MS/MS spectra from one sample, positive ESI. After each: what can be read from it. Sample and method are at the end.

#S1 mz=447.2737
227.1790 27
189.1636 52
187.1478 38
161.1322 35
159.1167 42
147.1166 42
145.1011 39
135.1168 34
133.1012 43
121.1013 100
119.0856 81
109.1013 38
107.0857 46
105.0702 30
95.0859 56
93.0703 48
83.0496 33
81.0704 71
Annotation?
Ion formula C26H39O6+; adduct and structure open. Likely class: Prenol lipids. Eluted at 365 s.
Assigned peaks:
- 81.0704 = C6H9+
- 83.0496 = C5H7O+
- 93.0703 = C7H9+
- 95.0859 = C7H11+
- 105.0702 = C8H9+
- 107.0857 = C8H11+
- 109.1013 = C8H13+
- 119.0856 = C9H11+
- 121.1013 = C9H13+
- 133.1012 = C10H13+
- 135.1168 = C10H15+
- 145.1011 = C11H13+
- 147.1166 = C11H15+
- 159.1167 = C12H15+
- 161.1322 = C12H17+
- 187.1478 = C14H19+
- 189.1636 = C14H21+
- 227.1790 = C17H23+

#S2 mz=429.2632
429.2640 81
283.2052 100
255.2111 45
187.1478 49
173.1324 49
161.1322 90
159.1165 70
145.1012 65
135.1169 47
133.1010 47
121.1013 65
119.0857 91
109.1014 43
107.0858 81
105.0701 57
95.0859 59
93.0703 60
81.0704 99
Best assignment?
Ion formula C26H37O5+; adduct and structure open. Eluted at 366 s.
Assigned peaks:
- 81.0704 = C6H9+
- 93.0703 = C7H9+
- 95.0859 = C7H11+
- 105.0701 = C8H9+
- 107.0858 = C8H11+
- 109.1014 = C8H13+
- 119.0857 = C9H11+
- 121.1013 = C9H13+
- 133.1010 = C10H13+
- 135.1169 = C10H15+
- 145.1012 = C11H13+
- 159.1165 = C12H15+
- 161.1322 = C12H17+
- 173.1324 = C13H17+
- 187.1478 = C14H19+
- 255.2111 = C19H27+ (loss of C7H10O5)
- 283.2052 = C20H27O+ (loss of C6H10O4)
- 429.2640 = precursor

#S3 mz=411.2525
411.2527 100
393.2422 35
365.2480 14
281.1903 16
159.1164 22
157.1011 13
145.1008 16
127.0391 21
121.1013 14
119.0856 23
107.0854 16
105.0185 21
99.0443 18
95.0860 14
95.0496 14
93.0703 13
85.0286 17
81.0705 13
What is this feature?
Level 4: C26H35O4+. Eluted at 366 s.
Assigned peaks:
- 81.0705 = C6H9+
- 85.0286 = C4H5O2+
- 93.0703 = C7H9+
- 95.0496 = C6H7O+
- 95.0860 = C7H11+
- 99.0443 = C5H7O2+
- 105.0185 = C3H5O4+
- 107.0854 = C8H11+
- 119.0856 = C9H11+
- 121.1013 = C9H13+
- 127.0391 = C6H7O3+
- 145.1008 = C11H13+
- 157.1011 = C12H13+
- 159.1164 = C12H15+
- 281.1903 = C20H25O+ (loss of C6H10O3)
- 365.2480 = C25H33O2+ (loss of CH2O2)
- 393.2422 = C26H33O3+ (loss of H2O)
- 411.2527 = precursor

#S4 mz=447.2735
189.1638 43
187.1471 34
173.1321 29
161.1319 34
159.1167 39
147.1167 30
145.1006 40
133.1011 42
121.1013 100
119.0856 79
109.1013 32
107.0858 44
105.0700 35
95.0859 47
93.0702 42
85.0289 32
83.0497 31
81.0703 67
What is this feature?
Ion formula C26H39O6+; adduct and structure open. Likely class: Prenol lipids. Eluted at 366 s.
Assigned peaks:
- 81.0703 = C6H9+
- 83.0497 = C5H7O+
- 85.0289 = C4H5O2+
- 93.0702 = C7H9+
- 95.0859 = C7H11+
- 105.0700 = C8H9+
- 107.0858 = C8H11+
- 109.1013 = C8H13+
- 119.0856 = C9H11+
- 121.1013 = C9H13+
- 133.1011 = C10H13+
- 145.1006 = C11H13+
- 147.1167 = C11H15+
- 159.1167 = C12H15+
- 161.1319 = C12H17+
- 173.1321 = C13H17+
- 189.1638 = C14H21+

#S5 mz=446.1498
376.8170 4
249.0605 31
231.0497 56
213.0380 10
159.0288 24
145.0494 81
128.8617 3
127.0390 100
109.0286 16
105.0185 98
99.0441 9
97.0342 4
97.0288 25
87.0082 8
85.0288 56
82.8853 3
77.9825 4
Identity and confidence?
C15H28NO14+; most likely C15H24O14 as [M+NH4]+. No structure assigned. Likely class: Organooxygen compounds. Eluted at 366 s.
Assigned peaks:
- 85.0288 = C4H5O2+
- 87.0082 = C3H3O3+
- 97.0288 = C5H5O2+
- 99.0441 = C5H7O2+
- 105.0185 = C3H5O4+
- 109.0286 = C6H5O2+
- 127.0390 = C6H7O3+
- 145.0494 = C6H9O4+
- 159.0288 = C6H7O5+
- 231.0497 = C9H11O7+
- 249.0605 = C9H13O8+ (loss of C6H15NO6)

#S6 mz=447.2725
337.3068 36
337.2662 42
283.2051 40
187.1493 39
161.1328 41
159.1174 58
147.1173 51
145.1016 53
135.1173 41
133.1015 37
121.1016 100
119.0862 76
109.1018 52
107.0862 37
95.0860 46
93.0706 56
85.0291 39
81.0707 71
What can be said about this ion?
Ion formula C26H39O6+; adduct and structure open. Likely class: Prenol lipids. Eluted at 367 s.
Assigned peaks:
- 81.0707 = C6H9+
- 85.0291 = C4H5O2+
- 93.0706 = C7H9+
- 95.0860 = C7H11+
- 107.0862 = C8H11+
- 109.1018 = C8H13+
- 119.0862 = C9H11+
- 121.1016 = C9H13+
- 133.1015 = C10H13+
- 135.1173 = C10H15+
- 145.1016 = C11H13+
- 147.1173 = C11H15+
- 159.1174 = C12H15+
- 161.1328 = C12H17+
- 283.2051 = C20H27O+ (loss of C6H12O5)

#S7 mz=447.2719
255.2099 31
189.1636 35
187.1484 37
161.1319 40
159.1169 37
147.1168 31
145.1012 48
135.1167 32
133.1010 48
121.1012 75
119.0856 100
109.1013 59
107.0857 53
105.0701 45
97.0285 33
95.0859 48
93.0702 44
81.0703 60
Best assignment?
Ion formula C26H39O6+; adduct and structure open. Likely class: Prenol lipids. Eluted at 369 s.
Assigned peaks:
- 81.0703 = C6H9+
- 93.0702 = C7H9+
- 95.0859 = C7H11+
- 97.0285 = C5H5O2+
- 105.0701 = C8H9+
- 107.0857 = C8H11+
- 109.1013 = C8H13+
- 119.0856 = C9H11+
- 121.1012 = C9H13+
- 133.1010 = C10H13+
- 135.1167 = C10H15+
- 145.1012 = C11H13+
- 147.1168 = C11H15+
- 159.1169 = C12H15+
- 161.1319 = C12H17+
- 187.1484 = C14H19+
- 189.1636 = C14H21+
- 255.2099 = C19H27+ (loss of C7H12O6)

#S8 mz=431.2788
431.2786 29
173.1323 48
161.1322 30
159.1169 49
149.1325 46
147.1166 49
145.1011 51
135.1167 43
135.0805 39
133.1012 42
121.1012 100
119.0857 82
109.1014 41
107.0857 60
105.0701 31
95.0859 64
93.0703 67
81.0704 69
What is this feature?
Ion formula C26H39O5+; adduct and structure open. Eluted at 370 s.
Assigned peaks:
- 81.0704 = C6H9+
- 93.0703 = C7H9+
- 95.0859 = C7H11+
- 105.0701 = C8H9+
- 107.0857 = C8H11+
- 109.1014 = C8H13+
- 119.0857 = C9H11+
- 121.1012 = C9H13+
- 133.1012 = C10H13+
- 135.0805 = C9H11O+
- 135.1167 = C10H15+
- 145.1011 = C11H13+
- 147.1166 = C11H15+
- 149.1325 = C11H17+
- 159.1169 = C12H15+
- 161.1322 = C12H17+
- 173.1323 = C13H17+
- 431.2786 = precursor

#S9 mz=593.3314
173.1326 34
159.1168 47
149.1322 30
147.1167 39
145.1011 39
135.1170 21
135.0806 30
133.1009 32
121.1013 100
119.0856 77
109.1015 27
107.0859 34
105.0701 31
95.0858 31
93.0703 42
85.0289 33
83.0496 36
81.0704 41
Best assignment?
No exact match. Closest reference: Monoglucuronylglycyrrhetinic acid, CC1(C(=O)O)CCC2(C)CCC3(C)C(=CC(=O)C4C5(C)CCC(OC6OC(C(=O)O)C(O)C(O)C6O)C(C)(C)C5CCC43C)C2C1 ([M+H]+ 647.3790), shifted by -54.0470 (-C4H6). (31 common, 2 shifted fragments) Formula C32H48O10, [M+H]+. The link is tentative. Eluted at 370 s.
Assigned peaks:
- 81.0704 = C6H9+
- 85.0289 = C4H5O2+
- 93.0703 = C7H9+
- 95.0858 = C7H11+
- 105.0701 = C8H9+
- 107.0859 = C8H11+
- 109.1015 = C8H13+
- 119.0856 = C9H11+
- 121.1013 = C9H13+
- 133.1009 = C10H13+
- 135.0806 = C9H11O+
- 135.1170 = C10H15+
- 145.1011 = C11H13+
- 147.1167 = C11H15+
- 149.1322 = C11H17+
- 159.1168 = C12H15+
- 173.1326 = C13H17+

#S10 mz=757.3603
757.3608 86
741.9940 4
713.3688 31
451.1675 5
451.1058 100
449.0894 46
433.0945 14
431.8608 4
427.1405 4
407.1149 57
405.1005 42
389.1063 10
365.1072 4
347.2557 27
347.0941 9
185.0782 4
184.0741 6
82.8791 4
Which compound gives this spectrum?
Unknown. Eluted at 370 s.

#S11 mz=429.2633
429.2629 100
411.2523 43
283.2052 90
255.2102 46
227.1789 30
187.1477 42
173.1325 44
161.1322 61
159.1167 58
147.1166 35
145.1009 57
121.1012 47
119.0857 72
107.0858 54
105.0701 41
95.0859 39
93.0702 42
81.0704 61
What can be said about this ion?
Ion formula C26H37O5+; adduct and structure open. Eluted at 372 s.
Assigned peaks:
- 81.0704 = C6H9+
- 93.0702 = C7H9+
- 95.0859 = C7H11+
- 105.0701 = C8H9+
- 107.0858 = C8H11+
- 119.0857 = C9H11+
- 121.1012 = C9H13+
- 145.1009 = C11H13+
- 147.1166 = C11H15+
- 159.1167 = C12H15+
- 161.1322 = C12H17+
- 173.1325 = C13H17+
- 187.1477 = C14H19+
- 227.1789 = C17H23+
- 255.2102 = C19H27+ (loss of C7H10O5)
- 283.2052 = C20H27O+ (loss of C6H10O4)
- 411.2523 = C26H35O4+ (loss of H2O)
- 429.2629 = precursor

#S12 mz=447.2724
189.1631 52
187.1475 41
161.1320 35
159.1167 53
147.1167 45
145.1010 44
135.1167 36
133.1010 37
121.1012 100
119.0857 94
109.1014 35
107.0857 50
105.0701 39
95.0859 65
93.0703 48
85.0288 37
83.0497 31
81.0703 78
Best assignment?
Ion formula C26H39O6+; adduct and structure open. Likely class: Prenol lipids. Eluted at 372 s.
Assigned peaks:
- 81.0703 = C6H9+
- 83.0497 = C5H7O+
- 85.0288 = C4H5O2+
- 93.0703 = C7H9+
- 95.0859 = C7H11+
- 105.0701 = C8H9+
- 107.0857 = C8H11+
- 109.1014 = C8H13+
- 119.0857 = C9H11+
- 121.1012 = C9H13+
- 133.1010 = C10H13+
- 135.1167 = C10H15+
- 145.1010 = C11H13+
- 147.1167 = C11H15+
- 159.1167 = C12H15+
- 161.1320 = C12H17+
- 187.1475 = C14H19+
- 189.1631 = C14H21+

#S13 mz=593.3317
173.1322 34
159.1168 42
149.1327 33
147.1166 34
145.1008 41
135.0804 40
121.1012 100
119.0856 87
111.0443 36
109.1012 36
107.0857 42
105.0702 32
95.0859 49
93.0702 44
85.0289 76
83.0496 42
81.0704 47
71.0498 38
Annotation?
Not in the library, but it fragments like Monoglucuronylglycyrrhetinic acid (CC1(C(=O)O)CCC2(C)CCC3(C)C(=CC(=O)C4C5(C)CCC(OC6OC(C(=O)O)C(O)C(O)C6O)C(C)(C)C5CCC43C)C2C1) offset by -54.0470 = -C4H6. 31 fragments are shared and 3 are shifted. Ion C32H49O10+, neutral C32H48O10. The formula is firmer than the structure. Eluted at 372 s.
Assigned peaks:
- 81.0704 = C6H9+
- 85.0289 = C4H5O2+
- 93.0702 = C7H9+
- 95.0859 = C7H11+
- 105.0702 = C8H9+
- 107.0857 = C8H11+
- 109.1012 = C8H13+
- 119.0856 = C9H11+
- 121.1012 = C9H13+
- 135.0804 = C9H11O+
- 145.1008 = C11H13+
- 147.1166 = C11H15+
- 149.1327 = C11H17+
- 159.1168 = C12H15+
- 173.1322 = C13H17+

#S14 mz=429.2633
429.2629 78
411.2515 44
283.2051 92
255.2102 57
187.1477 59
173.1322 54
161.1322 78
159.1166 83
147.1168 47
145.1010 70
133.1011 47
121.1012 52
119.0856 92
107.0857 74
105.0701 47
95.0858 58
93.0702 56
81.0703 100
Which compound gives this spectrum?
Ion formula C26H37O5+; adduct and structure open. Eluted at 373 s.
Assigned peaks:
- 81.0703 = C6H9+
- 93.0702 = C7H9+
- 95.0858 = C7H11+
- 105.0701 = C8H9+
- 107.0857 = C8H11+
- 119.0856 = C9H11+
- 121.1012 = C9H13+
- 133.1011 = C10H13+
- 145.1010 = C11H13+
- 147.1168 = C11H15+
- 159.1166 = C12H15+
- 161.1322 = C12H17+
- 173.1322 = C13H17+
- 187.1477 = C14H19+
- 255.2102 = C19H27+ (loss of C7H10O5)
- 283.2051 = C20H27O+ (loss of C6H10O4)
- 411.2515 = C26H35O4+ (loss of H2O)
- 429.2629 = precursor

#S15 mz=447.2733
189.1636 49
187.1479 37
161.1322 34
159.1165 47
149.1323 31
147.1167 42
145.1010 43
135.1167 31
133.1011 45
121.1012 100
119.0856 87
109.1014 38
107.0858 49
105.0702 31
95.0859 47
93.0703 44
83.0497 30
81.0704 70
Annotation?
Ion formula C26H39O6+; adduct and structure open. Eluted at 373 s.
Assigned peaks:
- 81.0704 = C6H9+
- 83.0497 = C5H7O+
- 93.0703 = C7H9+
- 95.0859 = C7H11+
- 105.0702 = C8H9+
- 107.0858 = C8H11+
- 109.1014 = C8H13+
- 119.0856 = C9H11+
- 121.1012 = C9H13+
- 133.1011 = C10H13+
- 135.1167 = C10H15+
- 145.1010 = C11H13+
- 147.1167 = C11H15+
- 149.1323 = C11H17+
- 159.1165 = C12H15+
- 161.1322 = C12H17+
- 187.1479 = C14H19+
- 189.1636 = C14H21+

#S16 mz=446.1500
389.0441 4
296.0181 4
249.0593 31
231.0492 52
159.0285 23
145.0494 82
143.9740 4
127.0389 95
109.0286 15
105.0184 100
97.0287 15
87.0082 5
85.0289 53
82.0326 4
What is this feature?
C15H28NO14+; most likely C15H24O14 as [M+NH4]+. No structure assigned. Likely class: Organooxygen compounds. Eluted at 373 s.
Assigned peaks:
- 85.0289 = C4H5O2+
- 87.0082 = C3H3O3+
- 97.0287 = C5H5O2+
- 105.0184 = C3H5O4+
- 109.0286 = C6H5O2+
- 127.0389 = C6H7O3+
- 145.0494 = C6H9O4+
- 159.0285 = C6H7O5+
- 231.0492 = C9H11O7+

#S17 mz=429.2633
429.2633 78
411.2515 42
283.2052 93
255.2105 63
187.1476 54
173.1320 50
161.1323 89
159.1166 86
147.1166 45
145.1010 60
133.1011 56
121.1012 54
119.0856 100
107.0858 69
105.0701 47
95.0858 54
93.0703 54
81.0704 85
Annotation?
Ion formula C26H37O5+; adduct and structure open. Eluted at 375 s.
Assigned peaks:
- 81.0704 = C6H9+
- 93.0703 = C7H9+
- 95.0858 = C7H11+
- 105.0701 = C8H9+
- 107.0858 = C8H11+
- 119.0856 = C9H11+
- 121.1012 = C9H13+
- 133.1011 = C10H13+
- 145.1010 = C11H13+
- 147.1166 = C11H15+
- 159.1166 = C12H15+
- 161.1323 = C12H17+
- 173.1320 = C13H17+
- 187.1476 = C14H19+
- 255.2105 = C19H27+ (loss of C7H10O5)
- 283.2052 = C20H27O+ (loss of C6H10O4)
- 411.2515 = C26H35O4+ (loss of H2O)
- 429.2633 = precursor

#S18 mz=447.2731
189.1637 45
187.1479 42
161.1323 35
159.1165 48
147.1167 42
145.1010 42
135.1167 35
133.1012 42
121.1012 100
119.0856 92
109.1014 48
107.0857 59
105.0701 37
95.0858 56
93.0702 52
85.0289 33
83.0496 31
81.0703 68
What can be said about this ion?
Ion formula C26H39O6+; adduct and structure open. Likely class: Prenol lipids. Eluted at 375 s.
Assigned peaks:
- 81.0703 = C6H9+
- 83.0496 = C5H7O+
- 85.0289 = C4H5O2+
- 93.0702 = C7H9+
- 95.0858 = C7H11+
- 105.0701 = C8H9+
- 107.0857 = C8H11+
- 109.1014 = C8H13+
- 119.0856 = C9H11+
- 121.1012 = C9H13+
- 133.1012 = C10H13+
- 135.1167 = C10H15+
- 145.1010 = C11H13+
- 147.1167 = C11H15+
- 159.1165 = C12H15+
- 161.1323 = C12H17+
- 187.1479 = C14H19+
- 189.1637 = C14H21+

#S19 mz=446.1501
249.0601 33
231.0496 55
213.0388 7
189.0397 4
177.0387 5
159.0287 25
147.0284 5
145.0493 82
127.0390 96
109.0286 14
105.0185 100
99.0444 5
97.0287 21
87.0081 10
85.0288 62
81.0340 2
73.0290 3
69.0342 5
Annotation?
C15H28NO14+; most likely C15H24O14 as [M+NH4]+. No structure assigned. Likely class: Organooxygen compounds. Eluted at 376 s.
Assigned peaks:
- 69.0342 = C4H5O+
- 85.0288 = C4H5O2+
- 87.0081 = C3H3O3+
- 97.0287 = C5H5O2+
- 99.0444 = C5H7O2+
- 105.0185 = C3H5O4+
- 109.0286 = C6H5O2+
- 127.0390 = C6H7O3+
- 145.0493 = C6H9O4+
- 147.0284 = C5H7O5+
- 159.0287 = C6H7O5+
- 177.0387 = C6H9O6+
- 189.0397 = C7H9O6+
- 213.0388 = C9H9O6+
- 231.0496 = C9H11O7+
- 249.0601 = C9H13O8+ (loss of C6H15NO6)

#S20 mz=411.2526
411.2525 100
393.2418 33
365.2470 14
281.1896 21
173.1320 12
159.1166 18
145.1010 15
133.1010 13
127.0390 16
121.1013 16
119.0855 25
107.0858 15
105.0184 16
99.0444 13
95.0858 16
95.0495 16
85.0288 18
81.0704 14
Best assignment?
Ion formula C26H35O4+; adduct and structure open. Eluted at 376 s.
Assigned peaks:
- 81.0704 = C6H9+
- 85.0288 = C4H5O2+
- 95.0495 = C6H7O+
- 95.0858 = C7H11+
- 99.0444 = C5H7O2+
- 105.0184 = C3H5O4+
- 107.0858 = C8H11+
- 119.0855 = C9H11+
- 121.1013 = C9H13+
- 127.0390 = C6H7O3+
- 133.1010 = C10H13+
- 145.1010 = C11H13+
- 159.1166 = C12H15+
- 173.1320 = C13H17+
- 281.1896 = C20H25O+ (loss of C6H10O3)
- 365.2470 = C25H33O2+ (loss of CH2O2)
- 393.2418 = C26H33O3+ (loss of H2O)
- 411.2525 = precursor

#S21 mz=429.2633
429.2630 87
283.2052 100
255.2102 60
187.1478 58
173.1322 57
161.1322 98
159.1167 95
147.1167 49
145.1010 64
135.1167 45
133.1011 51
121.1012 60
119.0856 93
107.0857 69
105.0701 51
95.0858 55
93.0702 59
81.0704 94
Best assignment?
Ion formula C26H37O5+; adduct and structure open. Eluted at 376 s.
Assigned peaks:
- 81.0704 = C6H9+
- 93.0702 = C7H9+
- 95.0858 = C7H11+
- 105.0701 = C8H9+
- 107.0857 = C8H11+
- 119.0856 = C9H11+
- 121.1012 = C9H13+
- 133.1011 = C10H13+
- 135.1167 = C10H15+
- 145.1010 = C11H13+
- 147.1167 = C11H15+
- 159.1167 = C12H15+
- 161.1322 = C12H17+
- 173.1322 = C13H17+
- 187.1478 = C14H19+
- 255.2102 = C19H27+ (loss of C7H10O5)
- 283.2052 = C20H27O+ (loss of C6H10O4)
- 429.2630 = precursor

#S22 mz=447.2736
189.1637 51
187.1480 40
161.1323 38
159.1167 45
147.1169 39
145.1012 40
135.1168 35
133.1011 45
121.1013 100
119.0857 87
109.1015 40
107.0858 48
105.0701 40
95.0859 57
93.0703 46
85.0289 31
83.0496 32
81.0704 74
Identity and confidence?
Ion formula C26H39O6+; adduct and structure open. Likely class: Prenol lipids. Eluted at 376 s.
Assigned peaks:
- 81.0704 = C6H9+
- 83.0496 = C5H7O+
- 85.0289 = C4H5O2+
- 93.0703 = C7H9+
- 95.0859 = C7H11+
- 105.0701 = C8H9+
- 107.0858 = C8H11+
- 109.1015 = C8H13+
- 119.0857 = C9H11+
- 121.1013 = C9H13+
- 133.1011 = C10H13+
- 135.1168 = C10H15+
- 145.1012 = C11H13+
- 147.1169 = C11H15+
- 159.1167 = C12H15+
- 161.1323 = C12H17+
- 187.1480 = C14H19+
- 189.1637 = C14H21+

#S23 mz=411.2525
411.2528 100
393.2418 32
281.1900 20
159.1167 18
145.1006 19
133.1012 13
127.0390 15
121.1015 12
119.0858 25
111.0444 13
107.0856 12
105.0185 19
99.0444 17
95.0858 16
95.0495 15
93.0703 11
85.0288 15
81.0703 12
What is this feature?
Ion formula C26H35O4+; adduct and structure open. Eluted at 377 s.
Assigned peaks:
- 81.0703 = C6H9+
- 85.0288 = C4H5O2+
- 93.0703 = C7H9+
- 95.0495 = C6H7O+
- 95.0858 = C7H11+
- 99.0444 = C5H7O2+
- 105.0185 = C3H5O4+
- 107.0856 = C8H11+
- 111.0444 = C6H7O2+
- 119.0858 = C9H11+
- 121.1015 = C9H13+
- 127.0390 = C6H7O3+
- 133.1012 = C10H13+
- 145.1006 = C11H13+
- 159.1167 = C12H15+
- 281.1900 = C20H25O+ (loss of C6H10O3)
- 393.2418 = C26H33O3+ (loss of H2O)
- 411.2528 = precursor

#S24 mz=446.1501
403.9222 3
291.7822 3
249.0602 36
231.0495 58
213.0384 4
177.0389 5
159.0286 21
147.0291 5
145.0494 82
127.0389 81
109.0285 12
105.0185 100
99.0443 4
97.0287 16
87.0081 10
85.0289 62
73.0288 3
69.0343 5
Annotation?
C15H28NO14+; most likely C15H24O14 as [M+NH4]+. No structure assigned. Eluted at 377 s.
Assigned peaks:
- 69.0343 = C4H5O+
- 85.0289 = C4H5O2+
- 87.0081 = C3H3O3+
- 97.0287 = C5H5O2+
- 99.0443 = C5H7O2+
- 105.0185 = C3H5O4+
- 109.0285 = C6H5O2+
- 127.0389 = C6H7O3+
- 145.0494 = C6H9O4+
- 147.0291 = C5H7O5+
- 159.0286 = C6H7O5+
- 177.0389 = C6H9O6+
- 231.0495 = C9H11O7+
- 249.0602 = C9H13O8+ (loss of C6H15NO6)

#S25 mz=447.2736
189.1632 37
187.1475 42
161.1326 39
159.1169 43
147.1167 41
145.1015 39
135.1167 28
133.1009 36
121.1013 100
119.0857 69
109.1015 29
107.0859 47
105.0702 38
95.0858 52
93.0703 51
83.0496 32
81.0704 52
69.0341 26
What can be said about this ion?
Ion formula C26H39O6+; adduct and structure open. Likely class: Prenol lipids. Eluted at 377 s.
Assigned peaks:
- 69.0341 = C4H5O+
- 81.0704 = C6H9+
- 83.0496 = C5H7O+
- 93.0703 = C7H9+
- 95.0858 = C7H11+
- 105.0702 = C8H9+
- 107.0859 = C8H11+
- 109.1015 = C8H13+
- 119.0857 = C9H11+
- 121.1013 = C9H13+
- 133.1009 = C10H13+
- 135.1167 = C10H15+
- 145.1015 = C11H13+
- 147.1167 = C11H15+
- 159.1169 = C12H15+
- 161.1326 = C12H17+
- 187.1475 = C14H19+
- 189.1632 = C14H21+

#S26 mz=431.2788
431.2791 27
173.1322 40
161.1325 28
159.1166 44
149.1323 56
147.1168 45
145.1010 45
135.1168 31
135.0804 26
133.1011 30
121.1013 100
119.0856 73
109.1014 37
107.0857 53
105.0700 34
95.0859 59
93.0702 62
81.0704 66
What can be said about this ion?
Ion formula C26H39O5+; adduct and structure open. Eluted at 378 s.
Assigned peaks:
- 81.0704 = C6H9+
- 93.0702 = C7H9+
- 95.0859 = C7H11+
- 105.0700 = C8H9+
- 107.0857 = C8H11+
- 109.1014 = C8H13+
- 119.0856 = C9H11+
- 121.1013 = C9H13+
- 133.1011 = C10H13+
- 135.0804 = C9H11O+
- 135.1168 = C10H15+
- 145.1010 = C11H13+
- 147.1168 = C11H15+
- 149.1323 = C11H17+
- 159.1166 = C12H15+
- 161.1325 = C12H17+
- 173.1322 = C13H17+
- 431.2791 = precursor

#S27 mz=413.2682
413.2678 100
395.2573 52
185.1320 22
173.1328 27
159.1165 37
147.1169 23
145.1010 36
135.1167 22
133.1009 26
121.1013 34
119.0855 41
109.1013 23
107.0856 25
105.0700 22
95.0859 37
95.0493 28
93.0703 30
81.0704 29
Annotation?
Ion formula C26H37O4+; adduct and structure open. Eluted at 378 s.
Assigned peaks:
- 81.0704 = C6H9+
- 93.0703 = C7H9+
- 95.0493 = C6H7O+
- 95.0859 = C7H11+
- 105.0700 = C8H9+
- 107.0856 = C8H11+
- 109.1013 = C8H13+
- 119.0855 = C9H11+
- 121.1013 = C9H13+
- 133.1009 = C10H13+
- 135.1167 = C10H15+
- 145.1010 = C11H13+
- 147.1169 = C11H15+
- 159.1165 = C12H15+
- 173.1328 = C13H17+
- 185.1320 = C14H17+
- 395.2573 = C26H35O3+ (loss of H2O)
- 413.2678 = precursor

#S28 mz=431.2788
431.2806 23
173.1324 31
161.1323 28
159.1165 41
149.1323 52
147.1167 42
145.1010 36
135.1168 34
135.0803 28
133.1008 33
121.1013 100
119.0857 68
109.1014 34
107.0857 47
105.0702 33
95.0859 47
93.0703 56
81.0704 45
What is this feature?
Ion formula C26H39O5+; adduct and structure open. Eluted at 379 s.
Assigned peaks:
- 81.0704 = C6H9+
- 93.0703 = C7H9+
- 95.0859 = C7H11+
- 105.0702 = C8H9+
- 107.0857 = C8H11+
- 109.1014 = C8H13+
- 119.0857 = C9H11+
- 121.1013 = C9H13+
- 133.1008 = C10H13+
- 135.0803 = C9H11O+
- 135.1168 = C10H15+
- 145.1010 = C11H13+
- 147.1167 = C11H15+
- 149.1323 = C11H17+
- 159.1165 = C12H15+
- 161.1323 = C12H17+
- 173.1324 = C13H17+
- 431.2806 = precursor

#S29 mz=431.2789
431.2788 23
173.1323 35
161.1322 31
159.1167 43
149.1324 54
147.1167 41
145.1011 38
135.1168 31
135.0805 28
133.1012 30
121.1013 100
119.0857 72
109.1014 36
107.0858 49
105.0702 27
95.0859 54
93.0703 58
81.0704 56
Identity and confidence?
Level 3: related to the [M+H]+ ion of Bufalin, CC12CCC(O)CC1CCC1C2CCC2(C)C(c3ccc(=O)oc3)CCC12O, with +C2H4O (+44.0262 Da). 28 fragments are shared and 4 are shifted. Likely C26H38O5, observed as [M+H]+. The scaffold is a hypothesis. Eluted at 381 s.
Assigned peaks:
- 81.0704 = C6H9+
- 93.0703 = C7H9+
- 95.0859 = C7H11+
- 105.0702 = C8H9+
- 107.0858 = C8H11+
- 109.1014 = C8H13+
- 119.0857 = C9H11+
- 121.1013 = C9H13+
- 133.1012 = C10H13+
- 135.0805 = C9H11O+
- 135.1168 = C10H15+
- 145.1011 = C11H13+
- 147.1167 = C11H15+
- 149.1324 = C11H17+
- 159.1167 = C12H15+
- 161.1322 = C12H17+
- 173.1323 = C13H17+
- 431.2788 = precursor

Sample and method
Source: Capsicum annuum
Instrument: Orbitrap Fusion
Material: flower
Setting: botanical garden, adult live plants
Data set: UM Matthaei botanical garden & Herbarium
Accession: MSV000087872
